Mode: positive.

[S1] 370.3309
70.0658 [12] (C4H8N+) | 88.0762 [100] (C4H10NO+) | 106.0866 [25] (C4H12NO2+) | 309.2786 [36] (C20H37O2+ (C2H7NO lost)) | 310.2822 [4] |
370.3317 [6] (C22H44NO3+ (precursor))
Assignment: Level 3: C22H43NO3 | [M+H]+ | FA 18:1 amide of diethanolamine or isomer. The chain is known only by its carbons and double bonds. Belongs to N-acyl amide. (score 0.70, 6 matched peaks). It comes off at 18.6 min.

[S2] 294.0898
132.0809 [6] (C9H10N+) | 160.0759 [11] (C10H10NO+) | 170.0963 [18] (C12H12N+) | 171.1042 [100] | 172.1079 [8] |
174.0914 [27] (C11H12NO+) | 175.0986 [6] | 187.0988 [3] | 203.0941 [44] (C12H13NO2+•) | 204.0973 [4] |
234.0579 [4] | 236.0739 [27] (C12H14NO2S+ (CH2N2O lost)) | 237.0765 [4] | 279.0678 [3] | 294.0906 [34] (C13H16N3O3S+ (precursor))
Assignment: Likely formula C13H15N3O3S ([M+H]+, ion C13H16N3O3S+). Class: Naphthalenes. (p = 0.98). It comes off at 18.6 min.
Structure candidates for C13H15N3O3S [M+H]+, most likely first: 0.13 CN(C)c1cccc2c(S(=O)(=O)NNC=O)cccc12 (in silico) | 0.87 something else

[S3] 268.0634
160.0758 [3] | 171.1042 [22] | 172.0756 [21] (C11H10NO+ (CH4O3S lost)) | 172.1074 [3] | 174.0914 [6] (C11H12NO+ (CH2O3S lost)) |
186.0912 [3] | 187.0991 [100] (C12H13NO+•) | 188.1026 [7] | 203.0939 [12] (C12H13NO2+•) | 237.0771 [25] |
238.0685 [14] | 268.0650 [8] (C12H14NO4S+ (precursor))
Assignment: Likely formula C12H13NO4S ([M+H]+, ion C12H14NO4S+). Class: Naphthalenes. (p = 0.94). It comes off at 18.7 min.

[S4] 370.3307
70.0658 [12] (C4H8N+) | 88.0762 [100] (C4H10NO+) | 89.0796 [2] | 106.0866 [26] (C4H12NO2+) | 309.2786 [38] (C20H37O2+ (C2H7NO lost)) |
310.2820 [4] | 370.3319 [5] (C22H44NO3+ (precursor))
Assignment: [M+H]+ of C22H43NO3. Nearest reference: FA 18:1 amide of diethanolamine; the fit is partial. Belongs to N-acyl amide. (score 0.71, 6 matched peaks). It comes off at 18.6 min.

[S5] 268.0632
160.0756 [3] | 171.1042 [23] | 172.0756 [22] (C11H10NO+ (CH4O3S lost)) | 172.1073 [5] | 174.0913 [6] (C11H12NO+ (CH2O3S lost)) |
186.0913 [3] | 187.0991 [100] (C12H13NO+•) | 188.1029 [7] | 203.0939 [13] (C12H13NO2+•) | 222.0538 [3] |
236.0739 [4] | 237.0770 [59] | 238.0686 [36] | 239.0743 [2] | 250.0772 [3] |
251.0602 [7] | 252.0640 [4] | 268.0619 [6] (C12H14NO4S+ (precursor))
Assignment: Likely formula C12H13NO4S ([M+H]+, ion C12H14NO4S+). Class: Naphthalenes. (p = 0.94). It comes off at 18.6 min.

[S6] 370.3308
70.0658 [10] (C4H8N+) | 88.0762 [100] (C4H10NO+) | 106.0866 [24] (C4H12NO2+) | 309.2785 [36] (C20H37O2+ (C2H7NO lost)) | 310.2817 [3] |
370.3310 [5] (C22H44NO3+ (precursor))
Assignment: [M+H]+ of C22H43NO3. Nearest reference: FA 18:1 amide of diethanolamine; the fit is partial. Belongs to N-acyl amide. It comes off at 18.7 min.

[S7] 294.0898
132.0807 [5] (C9H10N+) | 160.0757 [10] (C10H10NO+) | 170.0963 [17] (C12H12N+) | 171.1041 [100] | 172.1083 [8] |
174.0912 [29] (C11H12NO+) | 175.0981 [6] | 188.0698 [3] | 203.0940 [48] (C12H13NO2+•) | 204.0965 [4] |
234.0577 [5] | 236.0738 [26] (C12H14NO2S+ (CH2N2O lost)) | 237.0770 [4] | 279.0657 [3] | 294.0904 [32] (C13H16N3O3S+ (precursor))
Assignment: Likely formula C13H15N3O3S ([M+H]+, ion C13H16N3O3S+). Class: Naphthalenes. (p = 0.98). It comes off at 18.6 min.
Structure candidates for C13H15N3O3S [M+H]+, most likely first: 0.13 CN(C)c1cccc2c(S(=O)(=O)NNC=O)cccc12 (in silico) | 0.87 something else

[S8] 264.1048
52.0468 [2] | 171.1044 [40] | 174.0912 [3] | 186.0915 [4] (C12H12NO+ (C2H6OS lost)) | 203.0943 [8] |
205.0556 [38] (C11H11NOS+•) | 206.0593 [2] | 219.0713 [26] (C12H13NOS+•) | 220.0792 [100] (C12H14NOS+ (C2H4O lost)) | 221.0822 [8] |
234.0586 [2] | 235.0656 [11] | 236.0737 [12] | 246.0670 [4] | 249.0817 [24] (C13H15NO2S+•) |
264.1048 [56] (C14H18NO2S+ (precursor))
Assignment: Likely formula C14H17NO2S ([M+H]+, ion C14H18NO2S+). (p = 0.74). It comes off at 18.6 min.

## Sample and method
Source given for the study: environmental samples
Study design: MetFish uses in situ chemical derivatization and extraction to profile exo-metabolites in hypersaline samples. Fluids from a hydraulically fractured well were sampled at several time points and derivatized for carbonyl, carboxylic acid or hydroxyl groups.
Method: carbonyl derivatization
Data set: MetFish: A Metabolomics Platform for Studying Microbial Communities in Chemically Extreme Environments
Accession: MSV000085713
